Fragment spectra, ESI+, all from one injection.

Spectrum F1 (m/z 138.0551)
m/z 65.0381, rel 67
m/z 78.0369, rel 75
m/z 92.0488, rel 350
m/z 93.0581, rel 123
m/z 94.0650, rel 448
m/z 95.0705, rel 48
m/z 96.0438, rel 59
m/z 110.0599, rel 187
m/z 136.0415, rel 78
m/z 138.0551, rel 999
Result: Ion formula C7H8NO2+; adduct and structure open. Class: Pyridines and derivatives. Confidence 1.00. RT = 18 s.
Peak assignments: m/z 65.0381 C5H5+ (loss of C2H3NO2) | m/z 92.0488 C6H6N+ (loss of CH2O2) | m/z 93.0581 C6H7N+• | m/z 94.0650 C6H8N+ (loss of CO2) | m/z 96.0438 C5H6NO+ (loss of C2H2O) | m/z 110.0599 C6H8NO+ (loss of CO) | m/z 138.0551 C7H8NO2+ (precursor)

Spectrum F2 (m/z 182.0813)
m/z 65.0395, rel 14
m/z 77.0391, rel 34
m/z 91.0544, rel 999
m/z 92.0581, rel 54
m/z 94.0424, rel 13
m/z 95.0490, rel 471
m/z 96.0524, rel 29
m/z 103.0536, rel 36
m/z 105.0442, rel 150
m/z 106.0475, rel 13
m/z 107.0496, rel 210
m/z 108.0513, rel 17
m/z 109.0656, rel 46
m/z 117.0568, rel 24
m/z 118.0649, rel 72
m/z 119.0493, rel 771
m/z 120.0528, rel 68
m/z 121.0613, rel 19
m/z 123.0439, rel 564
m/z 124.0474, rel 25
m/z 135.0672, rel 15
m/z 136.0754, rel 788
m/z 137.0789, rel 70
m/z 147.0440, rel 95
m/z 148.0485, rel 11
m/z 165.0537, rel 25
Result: [M+H]+ of Tyrosine (C9H11NO3); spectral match. NC(Cc1ccc(O)cc1)C(=O)O. RT = 20 s.
Peak assignments: m/z 65.0395 C5H5+ | m/z 77.0391 C6H5+ phenyl | m/z 91.0544 C7H7+ benzyl/tropylium | m/z 95.0490 C6H7O+ from *c1ccc(O)cc1 | m/z 103.0536 C8H7+ (loss of CH5NO3) | m/z 107.0496 C7H7O+ hydroxybenzyl | m/z 109.0656 C7H9O+ from *Cc1ccc(O)cc1 | m/z 118.0649 C8H8N+ (loss of CH2O2 + H2O) | m/z 119.0493 C8H7O+ (loss of CH5NO2) | m/z 123.0439 C7H7O2+ (loss of C2H5NO) | m/z 136.0754 C8H10NO+ tyrosine immonium | m/z 147.0440 C9H7O2+ (loss of H2O + NH3) | m/z 165.0537 C9H9O3+ (loss of NH3)

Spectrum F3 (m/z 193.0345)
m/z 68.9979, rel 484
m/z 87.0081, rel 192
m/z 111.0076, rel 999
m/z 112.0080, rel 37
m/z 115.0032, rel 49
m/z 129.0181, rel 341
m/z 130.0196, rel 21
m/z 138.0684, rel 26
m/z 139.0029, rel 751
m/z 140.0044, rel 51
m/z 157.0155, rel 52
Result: [M+H]+ of Citric acid (C6H8O7); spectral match. O=C(O)CC(O)(CC(=O)O)C(=O)O. Class: Organic acids and derivatives / Carboxylic acids and derivatives. RT = 21 s.
Peak assignments: m/z 68.9979 C3HO2+ | m/z 87.0081 C3H3O3+ | m/z 111.0076 C5H3O3+ (loss of CH6O4) | m/z 115.0032 C4H3O4+ (loss of C2H6O3) | m/z 129.0181 C5H5O4+ (loss of CH2O2 + H2O)

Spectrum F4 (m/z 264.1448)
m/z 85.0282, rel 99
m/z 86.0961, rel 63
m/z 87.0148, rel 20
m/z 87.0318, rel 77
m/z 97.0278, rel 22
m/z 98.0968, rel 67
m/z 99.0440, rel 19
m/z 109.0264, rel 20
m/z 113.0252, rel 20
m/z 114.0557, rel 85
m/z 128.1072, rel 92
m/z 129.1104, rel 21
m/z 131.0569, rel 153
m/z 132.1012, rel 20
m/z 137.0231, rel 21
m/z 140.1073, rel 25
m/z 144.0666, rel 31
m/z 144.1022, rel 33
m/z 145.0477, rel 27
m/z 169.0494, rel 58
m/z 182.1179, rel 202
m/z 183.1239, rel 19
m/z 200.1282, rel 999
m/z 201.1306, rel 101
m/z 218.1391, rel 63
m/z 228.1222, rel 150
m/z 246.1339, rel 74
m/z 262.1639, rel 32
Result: Ion C11H22NO6+, likely [M+H]+ of C11H21NO6; structure open. Class: Carboxylic acids and derivatives. Confidence 0.97. RT = 26 s.
Peak assignments: m/z 85.0282 C4H5O2+ | m/z 86.0961 C5H12N+ | m/z 98.0968 C6H12N+ | m/z 114.0557 C5H8NO2+ | m/z 128.1072 C7H14NO+ | m/z 169.0494 C8H9O4+ (loss of C3H13NO2) | m/z 182.1179 C10H16NO2+ (loss of CH6O4) | m/z 200.1282 C10H18NO3+ (loss of CH2O2 + H2O) | m/z 218.1391 C10H20NO4+ (loss of CH2O2) | m/z 228.1222 C11H18NO4+ (loss of 2 H2O) | m/z 246.1339 C11H20NO5+ (loss of H2O)
Possible structures for C11H21NO6 [M+H]+ (probability): CC(C)CC(NCC(=O)C(O)C(O)CO)C(=O)O, p=0.19 | CC(C)CC(NCC1(O)OCC(O)C1O)C(=O)O (in silico), p=0.16 | none of these, p=0.65

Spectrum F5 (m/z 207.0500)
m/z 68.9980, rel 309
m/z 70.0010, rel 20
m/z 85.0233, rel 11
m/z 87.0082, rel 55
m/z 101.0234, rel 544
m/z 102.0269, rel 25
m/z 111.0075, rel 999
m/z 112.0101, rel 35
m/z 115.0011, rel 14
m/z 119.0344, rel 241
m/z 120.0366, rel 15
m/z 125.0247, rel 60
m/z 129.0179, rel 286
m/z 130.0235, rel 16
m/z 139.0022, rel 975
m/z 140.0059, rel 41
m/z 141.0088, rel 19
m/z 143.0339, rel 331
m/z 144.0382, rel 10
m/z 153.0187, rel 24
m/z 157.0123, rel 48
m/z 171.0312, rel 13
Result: Ion C7H11O7+, likely [M+H]+ of C7H10O7; structure open. Confidence 1.00. RT = 27 s.
Peak assignments: m/z 68.9980 C3HO2+ | m/z 87.0082 C3H3O3+ | m/z 101.0234 C4H5O3+ | m/z 111.0075 C5H3O3+ (loss of C2H8O4) | m/z 119.0344 C4H7O4+ (loss of C3H4O3) | m/z 129.0179 C5H5O4+ (loss of C2H6O3) | m/z 143.0339 C6H7O4+ (loss of CH2O2 + H2O) | m/z 157.0123 C6H5O5+ (loss of CH6O2)
Possible structures for C7H10O7 [M+H]+ (probability): 2-hydroxy-2-(2-methoxy-2-oxoethyl)butanedioic acid, COC(=O)CC(O)(CC(=O)O)C(=O)O, p=0.37 | 3-Hydroxy-3-(methoxycarbonyl)pentanedioic acid, COC(=O)C(O)(CC(=O)O)CC(=O)O, p=0.06 | none of these, p=0.57

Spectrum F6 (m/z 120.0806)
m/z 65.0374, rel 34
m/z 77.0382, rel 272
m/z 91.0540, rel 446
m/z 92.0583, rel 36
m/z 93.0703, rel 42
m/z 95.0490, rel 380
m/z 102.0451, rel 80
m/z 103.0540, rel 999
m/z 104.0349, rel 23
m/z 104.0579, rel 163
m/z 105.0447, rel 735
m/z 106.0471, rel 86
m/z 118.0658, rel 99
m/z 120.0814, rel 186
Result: Ion formula C8H10N+; adduct and structure open. May be an in-source fragment. Confidence 1.00. RT = 32 s.
Peak assignments: m/z 77.0382 C6H5+ (loss of C2H5N) | m/z 91.0540 C7H7+ (loss of CH3N) | m/z 93.0703 C7H9+ (loss of HCN) | m/z 103.0540 C8H7+ (loss of NH3) | m/z 120.0814 C8H10N+ (precursor)

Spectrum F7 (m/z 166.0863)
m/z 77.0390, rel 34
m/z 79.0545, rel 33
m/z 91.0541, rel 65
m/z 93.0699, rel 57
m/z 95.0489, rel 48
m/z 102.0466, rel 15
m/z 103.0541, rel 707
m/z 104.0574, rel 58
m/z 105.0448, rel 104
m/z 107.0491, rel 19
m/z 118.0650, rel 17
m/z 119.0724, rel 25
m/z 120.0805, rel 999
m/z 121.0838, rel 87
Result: Level 2: Phenylalanine | C9H11NO2 | [M+H]+ | NC(Cc1ccccc1)C(=O)O. RT = 33 s.
Peak assignments: m/z 79.0545 C6H7+ from *c1ccccc1 | m/z 91.0541 C7H7+ benzyl/tropylium | m/z 93.0699 C7H9+ from *Cc1ccccc1 | m/z 95.0489 C6H7O+ (loss of C3H5NO) | m/z 103.0541 C8H7+ (loss of CH5NO2) | m/z 118.0650 C8H8N+ (loss of CH4O2) | m/z 120.0805 C8H10N+ phenylalanine immonium

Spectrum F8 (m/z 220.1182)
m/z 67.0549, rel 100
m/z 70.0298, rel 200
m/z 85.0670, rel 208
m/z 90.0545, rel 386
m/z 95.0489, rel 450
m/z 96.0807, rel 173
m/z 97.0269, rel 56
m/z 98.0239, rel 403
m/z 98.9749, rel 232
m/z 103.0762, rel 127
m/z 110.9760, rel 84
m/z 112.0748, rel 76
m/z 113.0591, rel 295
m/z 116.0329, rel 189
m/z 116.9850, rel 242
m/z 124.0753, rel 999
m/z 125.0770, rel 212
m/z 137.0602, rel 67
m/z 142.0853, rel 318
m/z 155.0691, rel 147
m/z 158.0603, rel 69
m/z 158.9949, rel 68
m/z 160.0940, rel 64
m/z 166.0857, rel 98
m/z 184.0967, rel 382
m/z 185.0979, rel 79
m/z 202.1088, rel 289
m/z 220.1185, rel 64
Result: [M+H]+ of C9H17NO5: pantothenic acid, CC(C)(CO)C(O)C(=O)NCCC(=O)O. Class: Organooxygen compounds. Confidence 0.93. RT = 40 s.
Peak assignments: m/z 67.0549 C5H7+ | m/z 90.0545 C3H8NO2+ | m/z 95.0489 C6H7O+ | m/z 96.0807 C6H10N+ | m/z 98.0239 C4H4NO2+ | m/z 103.0762 C5H11O2+ from *C(O)C(C)(C)CO | m/z 112.0748 C6H10NO+ | m/z 113.0591 C6H9O2+ | m/z 124.0753 C7H10NO+ (loss of C2H8O4) | m/z 137.0602 C8H9O2+ (loss of CH9NO3) | m/z 142.0853 C7H12NO2+ (loss of C2H6O3) | m/z 166.0857 C9H12NO2+ (loss of 3 H2O) | m/z 184.0967 C9H14NO3+ (loss of 2 H2O) | m/z 220.1185 C9H18NO5+ (precursor)
Possible structures for C9H17NO5 [M+H]+ (probability): pantothenic acid, CC(C)(CO)C(O)C(=O)NCCC(=O)O, p=0.93 | none of these, p=0.07

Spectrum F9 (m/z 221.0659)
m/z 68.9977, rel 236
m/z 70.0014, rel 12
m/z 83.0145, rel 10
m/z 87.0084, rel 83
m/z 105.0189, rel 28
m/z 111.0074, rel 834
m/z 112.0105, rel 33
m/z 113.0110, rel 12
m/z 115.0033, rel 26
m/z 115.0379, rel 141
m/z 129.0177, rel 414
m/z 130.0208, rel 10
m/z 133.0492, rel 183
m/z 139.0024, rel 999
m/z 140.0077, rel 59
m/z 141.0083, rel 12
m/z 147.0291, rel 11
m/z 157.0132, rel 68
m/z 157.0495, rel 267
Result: Ion C8H13O7+, likely [M+H]+ of C8H12O7; structure open. Class: Carboxylic acids and derivatives. Confidence 1.00. RT = 53 s.
Peak assignments: m/z 68.9977 C3HO2+ | m/z 87.0084 C3H3O3+ | m/z 111.0074 C5H3O3+ | m/z 129.0177 C5H5O4+ (loss of C3H8O3) | m/z 133.0492 C5H9O4+ (loss of C3H4O3) | m/z 157.0132 C6H5O5+ (loss of C2H8O2) | m/z 157.0495 C7H9O4+ (loss of CH2O2 + H2O)
Possible structures for C8H12O7 [M+H]+ (probability): 2-(2-ethoxy-2-oxoethyl)-2-hydroxybutanedioic acid, CCOC(=O)CC(O)(CC(=O)O)C(=O)O, p=0.40 | Citronensauredimethylester, COC(=O)CC(O)(CC(=O)OC)C(=O)O, p=0.04 | 3-ethoxycarbonyl-3-hydroxypentanedioic acid, CCOC(=O)C(O)(CC(=O)O)CC(=O)O, p=0.03 | none of these, p=0.53

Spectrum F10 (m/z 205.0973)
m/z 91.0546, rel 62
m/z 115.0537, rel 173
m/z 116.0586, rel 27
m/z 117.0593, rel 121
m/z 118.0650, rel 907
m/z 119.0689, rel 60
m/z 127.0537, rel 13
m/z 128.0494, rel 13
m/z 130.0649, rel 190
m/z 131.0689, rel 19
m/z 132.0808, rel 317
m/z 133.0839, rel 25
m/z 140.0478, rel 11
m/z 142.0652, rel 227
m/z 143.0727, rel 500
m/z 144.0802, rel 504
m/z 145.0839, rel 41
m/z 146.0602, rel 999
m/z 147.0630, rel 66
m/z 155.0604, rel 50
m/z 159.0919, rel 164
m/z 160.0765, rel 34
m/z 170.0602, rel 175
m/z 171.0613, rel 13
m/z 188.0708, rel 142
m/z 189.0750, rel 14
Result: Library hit: Tryptophan; C11H12N2O2; [M+H]+; NC(Cc1c[nH]c2ccccc12)C(=O)O. Compound class: Organoheterocyclic compounds / Indoles and derivatives. RT = 56 s.
Peak assignments: m/z 91.0546 C7H7+ | m/z 115.0537 C9H7+ (loss of C2H6N2O2) | m/z 118.0650 C8H8N+ from *c1c[nH]c2ccccc12 | m/z 127.0537 C10H7+ (loss of CH6N2O2) | m/z 130.0649 C9H8N+ indolylmethyl (quinolinium) | m/z 132.0808 C9H10N+ from *Cc1c[nH]c2ccccc12 | m/z 142.0652 C10H8N+ (loss of CH5NO2) | m/z 143.0727 C10H9N+• | m/z 144.0802 C10H10N+ (loss of CH3NO2) | m/z 146.0602 C9H8NO+ (loss of C2H5NO) | m/z 159.0919 C10H11N2+ tryptophan immonium | m/z 170.0602 C11H8NO+ (loss of H2O + NH3) | m/z 188.0708 C11H10NO2+ (loss of NH3)

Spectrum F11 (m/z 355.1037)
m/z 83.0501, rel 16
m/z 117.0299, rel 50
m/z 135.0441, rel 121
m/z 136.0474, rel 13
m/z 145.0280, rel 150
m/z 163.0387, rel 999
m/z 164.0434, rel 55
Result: Putatively Chlorogenic Acid (C16H18O9, [M+H]+): O=C(C=Cc1ccc(O)c(O)c1)OC1CC(O)(C(=O)O)CC(O)C1O Alternative with the same formula: Cryptochlorogenic acid (O=C(C=Cc1ccc(O)c(O)c1)OC1C(O)CC(O)(C(=O)O)CC1O). RT = 130 s.
Peak assignments: m/z 135.0441 C8H7O2+ | m/z 145.0280 C9H5O2+ | m/z 163.0387 C9H7O3+

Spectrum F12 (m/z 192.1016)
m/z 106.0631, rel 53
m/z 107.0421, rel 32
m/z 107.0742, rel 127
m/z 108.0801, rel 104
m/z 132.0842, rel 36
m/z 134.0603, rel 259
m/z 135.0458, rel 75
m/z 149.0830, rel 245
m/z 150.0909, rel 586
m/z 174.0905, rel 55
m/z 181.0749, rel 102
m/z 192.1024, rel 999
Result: Ion formula C11H14NO2+; adduct and structure open. Class: Pyridines and derivatives. Confidence 1.00. RT = 165 s.
Peak assignments: m/z 108.0801 C7H10N+ (loss of C4H4O2) | m/z 134.0603 C8H8NO+ (loss of C3H6O) | m/z 149.0830 C9H11NO+• | m/z 150.0909 C9H12NO+ (loss of C2H2O) | m/z 174.0905 C11H12NO+ (loss of H2O) | m/z 192.1024 C11H14NO2+ (precursor)

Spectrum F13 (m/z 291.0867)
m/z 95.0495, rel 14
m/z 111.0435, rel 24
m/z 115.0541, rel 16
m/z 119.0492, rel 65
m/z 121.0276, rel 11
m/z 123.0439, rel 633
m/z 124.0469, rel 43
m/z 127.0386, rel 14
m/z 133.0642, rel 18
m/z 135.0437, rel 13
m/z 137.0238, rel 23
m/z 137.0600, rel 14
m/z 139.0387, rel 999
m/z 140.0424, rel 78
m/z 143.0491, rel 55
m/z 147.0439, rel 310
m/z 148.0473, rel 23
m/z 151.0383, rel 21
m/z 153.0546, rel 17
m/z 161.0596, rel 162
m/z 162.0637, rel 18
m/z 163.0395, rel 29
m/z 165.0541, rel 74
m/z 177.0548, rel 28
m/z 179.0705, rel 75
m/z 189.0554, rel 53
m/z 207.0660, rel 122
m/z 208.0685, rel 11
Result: Level 2: epicatechin | C15H14O6 | [M+H]+ | c1c(O)cc(O)c2c1OC(c1ccc(O)c(O)c1)C(O)C2 The spectrum does not separate it from 3`,4,4`,5,7-Pentahydroxyflavan (Oc1cc(O)c2c(c1)OC(c1ccc(O)c(O)c1)CC2O). RT = 185 s.
Peak assignments: m/z 111.0435 C6H7O2+ | m/z 115.0541 C9H7+ | m/z 119.0492 C8H7O+ | m/z 123.0439 C7H7O2+ | m/z 127.0386 C6H7O3+ | m/z 133.0642 C9H9O+ | m/z 135.0437 C8H7O2+ | m/z 137.0238 C7H5O3+ | m/z 139.0387 C7H7O3+ | m/z 143.0491 C10H7O+ | m/z 147.0439 C9H7O2+ | m/z 151.0383 C8H7O3+ | m/z 153.0546 C8H9O3+ | m/z 161.0596 C10H9O2+ | m/z 163.0395 C9H7O3+ | m/z 165.0541 C9H9O3+ | m/z 177.0548 C10H9O3+ | m/z 179.0705 C10H11O3+ | m/z 189.0554 C11H9O3+ | m/z 207.0660 C11H11O4+ (loss of C4H4O2)

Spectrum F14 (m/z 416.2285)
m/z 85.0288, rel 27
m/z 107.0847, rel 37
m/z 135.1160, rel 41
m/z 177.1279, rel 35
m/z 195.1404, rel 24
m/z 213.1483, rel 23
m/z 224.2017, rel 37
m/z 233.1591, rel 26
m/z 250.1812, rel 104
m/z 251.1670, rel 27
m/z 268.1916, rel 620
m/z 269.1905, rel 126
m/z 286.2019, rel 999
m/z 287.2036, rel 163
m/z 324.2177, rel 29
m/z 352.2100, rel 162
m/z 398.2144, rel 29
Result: The ion is best explained as C20H34NO8+. RT = 257 s.
Peak assignments: m/z 135.1160 C10H15+ | m/z 250.1812 C15H24NO2+ | m/z 268.1916 C15H26NO3+ | m/z 269.1905 C19H25O+ | m/z 286.2019 C15H28NO4+

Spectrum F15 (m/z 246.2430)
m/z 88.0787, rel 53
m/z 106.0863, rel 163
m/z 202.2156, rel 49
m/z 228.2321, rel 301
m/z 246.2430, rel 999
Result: Ion formula C14H32NO2+; adduct and structure open. Confidence 1.00. RT = 303 s.
Peak assignments: m/z 202.2156 C12H28NO+ (loss of C2H4O) | m/z 228.2321 C14H30NO+ (loss of H2O) | m/z 246.2430 C14H32NO2+ (precursor)

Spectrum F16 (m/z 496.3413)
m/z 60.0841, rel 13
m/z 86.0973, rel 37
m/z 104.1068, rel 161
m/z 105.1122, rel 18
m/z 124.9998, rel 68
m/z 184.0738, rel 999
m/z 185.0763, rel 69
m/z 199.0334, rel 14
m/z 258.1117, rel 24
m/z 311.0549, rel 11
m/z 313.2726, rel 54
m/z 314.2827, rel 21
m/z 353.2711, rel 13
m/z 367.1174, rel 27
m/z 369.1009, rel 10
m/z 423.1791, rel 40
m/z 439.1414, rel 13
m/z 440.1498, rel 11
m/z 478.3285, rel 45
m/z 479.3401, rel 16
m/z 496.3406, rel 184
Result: Lipid: LPC 16:0 (C24H50NO7P, [M+H]+). RT = 421 s.
Peak assignments: m/z 104.1068 C5H14NO+ | m/z 124.9998 C2H6O4P+ | m/z 184.0738 C5H15NO4P+ | m/z 313.2726 C19H37O3+ | m/z 478.3285 C24H49NO6P+ (loss of H2O) | m/z 496.3406 C24H51NO7P+ (precursor)

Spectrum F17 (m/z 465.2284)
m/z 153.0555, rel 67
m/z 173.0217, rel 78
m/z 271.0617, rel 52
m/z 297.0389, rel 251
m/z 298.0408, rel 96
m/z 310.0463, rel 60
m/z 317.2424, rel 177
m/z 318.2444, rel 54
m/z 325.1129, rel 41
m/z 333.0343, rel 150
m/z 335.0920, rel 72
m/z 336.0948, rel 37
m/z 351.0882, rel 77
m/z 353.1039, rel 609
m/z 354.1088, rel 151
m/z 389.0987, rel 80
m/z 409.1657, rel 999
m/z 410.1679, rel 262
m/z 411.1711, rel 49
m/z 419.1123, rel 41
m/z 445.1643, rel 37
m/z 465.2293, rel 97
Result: Not annotated. RT = 425 s

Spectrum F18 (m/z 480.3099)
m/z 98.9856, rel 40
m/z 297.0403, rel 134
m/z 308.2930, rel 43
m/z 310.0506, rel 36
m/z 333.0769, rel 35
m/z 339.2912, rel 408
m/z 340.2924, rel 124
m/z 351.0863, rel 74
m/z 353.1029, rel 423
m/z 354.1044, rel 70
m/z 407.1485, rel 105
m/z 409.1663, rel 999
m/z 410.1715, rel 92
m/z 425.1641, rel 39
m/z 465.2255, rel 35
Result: [M+H]+ of LPE 18:1, C23H46NO7P (rule-based lipid annotation). RT = 429 s

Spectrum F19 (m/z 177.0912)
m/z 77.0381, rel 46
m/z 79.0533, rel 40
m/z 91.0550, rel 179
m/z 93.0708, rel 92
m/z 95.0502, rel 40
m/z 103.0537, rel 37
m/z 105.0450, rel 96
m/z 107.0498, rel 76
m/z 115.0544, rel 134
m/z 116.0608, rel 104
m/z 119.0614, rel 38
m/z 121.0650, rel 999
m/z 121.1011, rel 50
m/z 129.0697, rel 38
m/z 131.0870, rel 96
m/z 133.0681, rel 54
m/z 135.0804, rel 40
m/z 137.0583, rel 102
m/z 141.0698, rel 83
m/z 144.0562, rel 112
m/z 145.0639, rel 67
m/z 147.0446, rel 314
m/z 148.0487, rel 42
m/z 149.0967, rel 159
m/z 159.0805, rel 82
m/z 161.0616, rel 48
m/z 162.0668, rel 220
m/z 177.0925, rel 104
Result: Ion C11H13O2+, likely [M+H]+ of C11H12O2; structure open. Confidence 0.93. RT = 578 s.
Peak assignments: m/z 77.0381 C6H5+ | m/z 91.0550 C7H7+ (loss of C4H6O2) | m/z 93.0708 C7H9+ (loss of C4H4O2) | m/z 107.0498 C7H7O+ (loss of C4H6O) | m/z 115.0544 C9H7+ (loss of C2H6O2) | m/z 121.0650 C8H9O+ (loss of C3H4O) | m/z 121.1011 C9H13+ (loss of C2O2) | m/z 135.0804 C9H11O+ (loss of C2H2O) | m/z 141.0698 C11H9+ (loss of 2 H2O) | m/z 144.0562 C10H8O+• | m/z 145.0639 C10H9O+ (loss of CH4O) | m/z 147.0446 C9H7O2+ (loss of C2H6) | m/z 149.0967 C10H13O+ (loss of CO) | m/z 159.0805 C11H11O+ (loss of H2O) | m/z 162.0668 C10H10O2+• | m/z 177.0925 C11H13O2+ (precursor)

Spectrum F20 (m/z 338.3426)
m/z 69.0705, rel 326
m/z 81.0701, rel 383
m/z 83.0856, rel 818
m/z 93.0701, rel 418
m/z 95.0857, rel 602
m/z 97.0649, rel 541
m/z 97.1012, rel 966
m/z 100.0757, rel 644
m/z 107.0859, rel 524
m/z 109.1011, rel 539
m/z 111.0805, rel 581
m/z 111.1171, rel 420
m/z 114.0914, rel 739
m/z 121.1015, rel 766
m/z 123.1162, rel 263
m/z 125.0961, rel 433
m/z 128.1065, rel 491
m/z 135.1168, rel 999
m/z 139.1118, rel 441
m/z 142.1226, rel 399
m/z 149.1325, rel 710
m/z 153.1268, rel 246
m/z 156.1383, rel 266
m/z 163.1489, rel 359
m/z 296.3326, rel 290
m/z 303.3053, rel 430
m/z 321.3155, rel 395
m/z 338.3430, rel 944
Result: Ion formula C22H44NO+; adduct and structure open. Class: Fatty Acyls. Confidence 1.00. RT = 585 s.
Peak assignments: m/z 69.0705 C5H9+ | m/z 81.0701 C6H9+ | m/z 83.0856 C6H11+ | m/z 93.0701 C7H9+ | m/z 95.0857 C7H11+ | m/z 97.0649 C6H9O+ | m/z 97.1012 C7H13+ | m/z 100.0757 C5H10NO+ | m/z 107.0859 C8H11+ | m/z 109.1011 C8H13+ | m/z 111.0805 C7H11O+ | m/z 111.1171 C8H15+ | m/z 114.0914 C6H12NO+ | m/z 121.1015 C9H13+ | m/z 123.1162 C9H15+ | m/z 125.0961 C8H13O+ | m/z 128.1065 C7H14NO+ | m/z 135.1168 C10H15+ | m/z 139.1118 C9H15O+ | m/z 142.1226 C8H16NO+ | m/z 149.1325 C11H17+ | m/z 153.1268 C10H17O+ | m/z 156.1383 C9H18NO+ | m/z 163.1489 C12H19+ | m/z 303.3053 C22H39+ (loss of H2O + NH3) | m/z 321.3155 C22H41O+ (loss of NH3) | m/z 338.3430 C22H44NO+ (precursor)

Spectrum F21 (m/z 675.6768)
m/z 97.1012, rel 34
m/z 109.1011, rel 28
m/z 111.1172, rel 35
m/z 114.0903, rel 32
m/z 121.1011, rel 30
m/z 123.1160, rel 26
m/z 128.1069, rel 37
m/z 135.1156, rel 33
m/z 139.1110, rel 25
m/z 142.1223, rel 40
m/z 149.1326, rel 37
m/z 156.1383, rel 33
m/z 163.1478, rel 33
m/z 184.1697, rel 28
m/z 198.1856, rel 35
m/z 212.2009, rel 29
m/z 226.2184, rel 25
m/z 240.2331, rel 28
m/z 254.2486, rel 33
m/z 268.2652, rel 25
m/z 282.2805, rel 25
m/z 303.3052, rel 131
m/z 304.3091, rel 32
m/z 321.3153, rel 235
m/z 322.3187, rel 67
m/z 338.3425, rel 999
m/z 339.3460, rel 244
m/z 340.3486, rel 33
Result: Ion formula C44H87N2O2+; adduct and structure open. Class: Fatty Acyls. Confidence 0.99. RT = 585 s.
Peak assignments: m/z 303.3052 C22H39+ | m/z 321.3153 C22H41O+ | m/z 338.3425 C22H44NO+

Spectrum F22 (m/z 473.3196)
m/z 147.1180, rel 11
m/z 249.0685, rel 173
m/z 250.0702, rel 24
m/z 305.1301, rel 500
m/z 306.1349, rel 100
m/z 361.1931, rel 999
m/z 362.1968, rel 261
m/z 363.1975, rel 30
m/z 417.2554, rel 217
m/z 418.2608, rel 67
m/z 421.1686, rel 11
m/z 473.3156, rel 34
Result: Ion C29H46O3P+, likely [M+H]+ of C29H45O3P; structure open. Class: Benzene and substituted derivatives. Confidence 0.94. RT = 587 s.
Peak assignments: m/z 249.0685 C13H14O3P+ | m/z 305.1301 C17H22O3P+ | m/z 361.1931 C21H30O3P+ | m/z 417.2554 C25H38O3P+ (loss of C4H8) | m/z 473.3156 C29H46O3P+ (precursor)
Possible structures for C29H45O3P [M+H]+ (probability): CC(C)(C)c1ccc(OP(C)(=O)Oc2ccc(C(C)(C)C)cc2C(C)(C)C)c(C(C)(C)C)c1, p=0.25 | bis(2,4-ditert-butylphenyl) methyl phosphite, COP(Oc1ccc(C(C)(C)C)cc1C(C)(C)C)Oc1ccc(C(C)(C)C)cc1C(C)(C)C, p=0.14 | Cc1cc(C(C)(C)C)c(OP(O)Oc2ccc(C(C)(C)C)cc2C(C)(C)C)c(C(C)(C)C)c1, p=0.11 | none of these, p=0.50

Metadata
Source given for the study: food metagenome
Instrument: maXis
Sample metadata: material: mangosteen; food category: food_source_plant; setting: solid material, frozen; extract: ethanol-water (19:1); method: C18 reverse phase UHPLC, ESI positive, Bruker maXis impact HD
Data set: GFOP - Food - Beverage - Data set 1
Keywords: GFOP, Food, Beverage, FoodOmics, untargeted metabolomics
Accession: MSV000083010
